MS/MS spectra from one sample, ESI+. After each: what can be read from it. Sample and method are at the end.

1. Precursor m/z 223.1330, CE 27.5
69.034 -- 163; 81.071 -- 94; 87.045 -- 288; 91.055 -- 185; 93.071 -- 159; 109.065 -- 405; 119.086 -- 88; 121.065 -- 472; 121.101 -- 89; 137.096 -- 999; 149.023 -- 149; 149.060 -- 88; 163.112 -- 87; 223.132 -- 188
Composition C13H19O3+; not identified further.
Peak formulas, by exact mass: 69.034 C4H5O+ (C9H14O2 lost); 81.071 C6H9+ (C7H10O3 lost); 87.045 C4H7O2+ (C9H12O lost); 91.055 C7H7+ (C6H12O3 lost); 93.071 C7H9+ (C6H10O3 lost); 109.065 C7H9O+ (C6H10O2 lost); 119.086 C9H11+ (C4H8O3 lost); 121.065 C8H9O+ (C5H10O2 lost); 121.101 C9H13+ (C4H6O3 lost); 137.096 C9H13O+ (C4H6O2 lost); 149.060 C9H9O2+ (C4H10O lost); 163.112 C11H15O+ (C2H4O2 lost); 223.132 precursor

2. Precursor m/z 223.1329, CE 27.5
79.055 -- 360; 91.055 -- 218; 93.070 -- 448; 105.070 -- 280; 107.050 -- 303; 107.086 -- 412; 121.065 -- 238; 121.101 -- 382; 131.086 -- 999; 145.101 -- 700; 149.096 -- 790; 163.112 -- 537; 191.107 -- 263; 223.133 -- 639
Level 3: related to the [M+H]+ ion of Methyl jasmonate, CCC=CCC1C(=O)CCC1CC(=O)OC, with -H2 (-2.0157 Da). Ion C13H19O3+, neutral C13H18O3. Reads as two fewer hydrogens (one more ring or double bond). The scaffold is a hypothesis.
Peak formulas, by exact mass: 79.055 C6H7+ (C7H12O3 lost); 91.055 C7H7+ (C6H12O3 lost); 93.070 C7H9+ (C6H10O3 lost); 105.070 C8H9+ (C5H10O3 lost); 107.050 C7H7O+ (C6H12O2 lost); 107.086 C8H11+ (C5H8O3 lost); 121.065 C8H9O+ (C5H10O2 lost); 121.101 C9H13+ (C4H6O3 lost); 131.086 C10H11+ (C3H8O3 lost); 145.101 C11H13+ (C2H6O3 lost); 149.096 C10H13O+ (C3H6O2 lost); 163.112 C11H15O+ (C2H4O2 lost); 191.107 C12H15O2+ (CH4O lost); 223.133 precursor

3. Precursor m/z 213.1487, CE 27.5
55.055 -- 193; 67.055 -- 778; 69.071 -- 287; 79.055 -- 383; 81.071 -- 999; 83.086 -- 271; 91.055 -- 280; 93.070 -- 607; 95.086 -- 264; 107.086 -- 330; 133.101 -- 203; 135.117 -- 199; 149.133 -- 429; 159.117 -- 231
Composition C12H21O3+; not identified further.
Peak formulas, by exact mass: 55.055 C4H7+ (C8H14O3 lost); 67.055 C5H7+ (C7H14O3 lost); 69.071 C5H9+ (C7H12O3 lost); 79.055 C6H7+ (C6H14O3 lost); 81.071 C6H9+ (C6H12O3 lost); 83.086 C6H11+ (C6H10O3 lost); 91.055 C7H7+ (C5H14O3 lost); 93.070 C7H9+ (C5H12O3 lost); 95.086 C7H11+ (C5H10O3 lost); 107.086 C8H11+ (C4H10O3 lost); 133.101 C10H13+ (C2H8O3 lost); 135.117 C10H15+ (C2H6O3 lost); 149.133 C11H17+ (CH2O2 + H2O lost); 159.117 C12H15+ (3 H2O lost)
Structure candidates for C12H22O4 [M+H-H2O]+, most likely first: Dodecanedioic acid, O=C(O)CCCCCCCCCCC(=O)O, p=13%; something else, p=87%

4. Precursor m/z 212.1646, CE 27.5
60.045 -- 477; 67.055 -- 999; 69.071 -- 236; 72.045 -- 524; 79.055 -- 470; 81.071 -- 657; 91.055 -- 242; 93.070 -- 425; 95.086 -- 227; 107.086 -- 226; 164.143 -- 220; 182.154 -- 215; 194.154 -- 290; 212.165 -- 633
Composition C12H22NO2+; not identified further.
Peak formulas, by exact mass: 60.045 C2H6NO+ (C10H16O lost); 67.055 C5H7+ (C7H15NO2 lost); 69.071 C5H9+ (C7H13NO2 lost); 72.045 C3H6NO+ (C9H16O lost); 79.055 C6H7+ (C6H15NO2 lost); 81.071 C6H9+ (C6H13NO2 lost); 91.055 C7H7+ (C5H15NO2 lost); 93.070 C7H9+ (C5H13NO2 lost); 95.086 C7H11+ (C5H11NO2 lost); 107.086 C8H11+ (C4H11NO2 lost); 164.143 C11H18N+ (CH4O2 lost); 182.154 C11H20NO+ (CH2O lost); 194.154 C12H20NO+ (H2O lost); 212.165 precursor

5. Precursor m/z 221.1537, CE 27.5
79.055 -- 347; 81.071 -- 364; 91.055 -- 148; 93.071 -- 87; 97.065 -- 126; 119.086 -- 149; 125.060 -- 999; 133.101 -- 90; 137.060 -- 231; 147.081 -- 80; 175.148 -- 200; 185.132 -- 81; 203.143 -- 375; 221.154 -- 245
Ion C14H21O2+, likely [M+H]+ of C14H20O2; structure open.
Peak formulas, by exact mass: 79.055 C6H7+ (C8H14O2 lost); 81.071 C6H9+ (C8H12O2 lost); 91.055 C7H7+ (C7H14O2 lost); 93.071 C7H9+ (C7H12O2 lost); 97.065 C6H9O+ (C8H12O lost); 119.086 C9H11+ (C5H10O2 lost); 125.060 C7H9O2+ (C7H12 lost); 133.101 C10H13+ (C4H8O2 lost); 137.060 C8H9O2+ (C6H12 lost); 147.081 C10H11O+ (C4H10O lost); 175.148 C13H19+ (CH2O2 lost); 185.132 C14H17+ (2 H2O lost); 203.143 C14H19O+ (H2O lost); 221.154 precursor

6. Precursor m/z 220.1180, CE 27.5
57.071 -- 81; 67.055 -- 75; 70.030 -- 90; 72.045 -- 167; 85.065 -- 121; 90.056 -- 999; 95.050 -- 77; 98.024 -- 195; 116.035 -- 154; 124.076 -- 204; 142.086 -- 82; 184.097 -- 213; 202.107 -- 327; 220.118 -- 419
Level 2: pantothenic acid | C9H17NO5 | [M+H]+ | CC(C)(CO)C(O)C(=O)NCCC(=O)O.
Peak formulas, by exact mass: 57.071 C4H9+ (C5H9NO5 lost); 67.055 C5H7+ (C4H11NO5 lost); 70.030 C3H4NO+ (C6H14O4 lost); 72.045 C3H6NO+ (C6H12O4 lost); 85.065 C5H9O+ (C4H9NO4 lost); 90.056 C3H8NO2+ (C6H10O3 lost); 95.050 C6H7O+ (C3H11NO4 lost); 98.024 C4H4NO2+ (C5H14O3 lost); 116.035 C4H6NO3+ (piece *C(=O)NCCC(=O)O); 124.076 C7H10NO+ (C2H8O4 lost); 142.086 C7H12NO2+ (C2H6O3 lost); 184.097 C9H14NO3+ (2 H2O lost); 202.107 C9H16NO4+ (H2O lost); 220.118 precursor

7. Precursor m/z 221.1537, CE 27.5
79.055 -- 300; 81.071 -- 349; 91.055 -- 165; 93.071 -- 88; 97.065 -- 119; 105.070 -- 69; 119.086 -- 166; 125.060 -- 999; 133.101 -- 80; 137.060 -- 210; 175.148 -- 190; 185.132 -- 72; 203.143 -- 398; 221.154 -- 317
Ion C14H21O2+, likely [M+H]+ of C14H20O2; structure open.
Peak formulas, by exact mass: 79.055 C6H7+ (C8H14O2 lost); 81.071 C6H9+ (C8H12O2 lost); 91.055 C7H7+ (C7H14O2 lost); 93.071 C7H9+ (C7H12O2 lost); 97.065 C6H9O+ (C8H12O lost); 105.070 C8H9+ (C6H12O2 lost); 119.086 C9H11+ (C5H10O2 lost); 125.060 C7H9O2+ (C7H12 lost); 133.101 C10H13+ (C4H8O2 lost); 137.060 C8H9O2+ (C6H12 lost); 175.148 C13H19+ (CH2O2 lost); 185.132 C14H17+ (2 H2O lost); 203.143 C14H19O+ (H2O lost); 221.154 precursor

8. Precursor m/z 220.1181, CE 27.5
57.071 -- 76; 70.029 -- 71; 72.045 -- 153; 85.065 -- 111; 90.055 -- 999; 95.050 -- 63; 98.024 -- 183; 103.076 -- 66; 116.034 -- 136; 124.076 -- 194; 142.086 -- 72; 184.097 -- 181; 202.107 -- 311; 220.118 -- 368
[M+H]+, C9H17NO5, CC(C)(CO)C(O)C(=O)NCCC(=O)O, pantothenic acid [level 2].
Peak formulas, by exact mass: 57.071 C4H9+ (C5H9NO5 lost); 70.029 C3H4NO+ (C6H14O4 lost); 72.045 C3H6NO+ (C6H12O4 lost); 85.065 C5H9O+ (C4H9NO4 lost); 90.055 C3H8NO2+ (C6H10O3 lost); 95.050 C6H7O+ (C3H11NO4 lost); 98.024 C4H4NO2+ (C5H14O3 lost); 103.076 C5H11O2+ (piece *C(O)C(C)(C)CO); 116.034 C4H6NO3+ (piece *C(=O)NCCC(=O)O); 124.076 C7H10NO+ (C2H8O4 lost); 142.086 C7H12NO2+ (C2H6O3 lost); 184.097 C9H14NO3+ (2 H2O lost); 202.107 C9H16NO4+ (H2O lost); 220.118 precursor

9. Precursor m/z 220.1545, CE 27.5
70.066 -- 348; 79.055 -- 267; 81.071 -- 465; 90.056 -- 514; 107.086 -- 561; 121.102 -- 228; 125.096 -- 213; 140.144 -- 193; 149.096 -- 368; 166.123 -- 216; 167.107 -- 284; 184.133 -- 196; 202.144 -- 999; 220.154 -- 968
Composition C10H22NO4+; not identified further.
Peak formulas, by exact mass: 70.066 C4H8N+ (C6H14O4 lost); 79.055 C6H7+ (C4H15NO4 lost); 81.071 C6H9+ (C4H13NO4 lost); 90.056 C3H8NO2+ (C7H14O2 lost); 107.086 C8H11+ (C2H11NO4 lost); 121.102 C9H13+ (CH9NO4 lost); 125.096 C8H13O+ (C2H9NO3 lost); 140.144 C9H18N+ (CH4O4 lost); 149.096 C10H13O+ (H9NO3 lost); 166.123 C10H16NO+ (3 H2O lost); 167.107 C10H15O2+ (2 H2O + NH3 lost); 184.133 C10H18NO2+ (2 H2O lost); 202.144 C10H20NO3+ (H2O lost); 220.154 precursor

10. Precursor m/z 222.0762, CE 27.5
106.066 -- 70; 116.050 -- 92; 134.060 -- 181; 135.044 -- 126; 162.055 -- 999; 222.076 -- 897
Ion C11H12NO4+, likely [M+H]+ of C11H11NO4; structure open.
Peak formulas, by exact mass: 106.066 C7H8N+ (C4H4O4 lost); 116.050 C8H6N+ (C3H6O4 lost); 134.060 C8H8NO+ (C3H4O3 lost); 135.044 C8H7O2+ (C3H5NO2 lost); 162.055 C9H8NO2+ (C2H4O2 lost); 222.076 precursor
Structure candidates for C11H11NO4 [M+H]+, most likely first: Methyl 5-hydroxyoxindole-3-acetate, COC(=O)CC1C(=O)Nc2ccc(O)cc21, p=11%; 3,5-dihydroxy-3-(2-oxopropyl)-1H-indol-2-one, CC(=O)CC1(O)C(=O)Nc2ccc(O)cc21, p=5%; something else, p=84%

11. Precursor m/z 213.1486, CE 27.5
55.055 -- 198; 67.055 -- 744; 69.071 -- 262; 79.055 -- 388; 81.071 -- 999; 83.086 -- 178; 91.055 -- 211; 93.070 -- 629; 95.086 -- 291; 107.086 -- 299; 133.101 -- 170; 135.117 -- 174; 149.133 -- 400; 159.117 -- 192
Composition C12H21O3+; not identified further.
Peak formulas, by exact mass: 55.055 C4H7+ (C8H14O3 lost); 67.055 C5H7+ (C7H14O3 lost); 69.071 C5H9+ (C7H12O3 lost); 79.055 C6H7+ (C6H14O3 lost); 81.071 C6H9+ (C6H12O3 lost); 83.086 C6H11+ (C6H10O3 lost); 91.055 C7H7+ (C5H14O3 lost); 93.070 C7H9+ (C5H12O3 lost); 95.086 C7H11+ (C5H10O3 lost); 107.086 C8H11+ (C4H10O3 lost); 133.101 C10H13+ (C2H8O3 lost); 135.117 C10H15+ (C2H6O3 lost); 149.133 C11H17+ (CH2O2 + H2O lost); 159.117 C12H15+ (3 H2O lost)
Structure candidates for C12H22O4 [M+H-H2O]+, most likely first: Dodecanedioic acid, O=C(O)CCCCCCCCCCC(=O)O, p=13%; something else, p=87%

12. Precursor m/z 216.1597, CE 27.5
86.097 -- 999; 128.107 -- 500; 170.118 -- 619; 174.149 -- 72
[M+H]+ of Ethyl 3-(N-butylacetamido)propionate (C11H21NO3); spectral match. CCCCN(CCC(=O)OCC)C(C)=O.
Peak formulas, by exact mass: 86.097 C5H12N+ (C6H10O3 lost); 128.107 C7H14NO+ (piece *CN(CCCC)C(C)=O); 170.118 C9H16NO2+ (C2H6O lost); 174.149 C9H20NO2+ (C2H2O lost)

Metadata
Species named by the depositors: Sagittaria trifolia
Instrument: Q Exactive
Dataset: Reference metabolome of Sagittaria trifolia, several tissues, redundant spectra removed
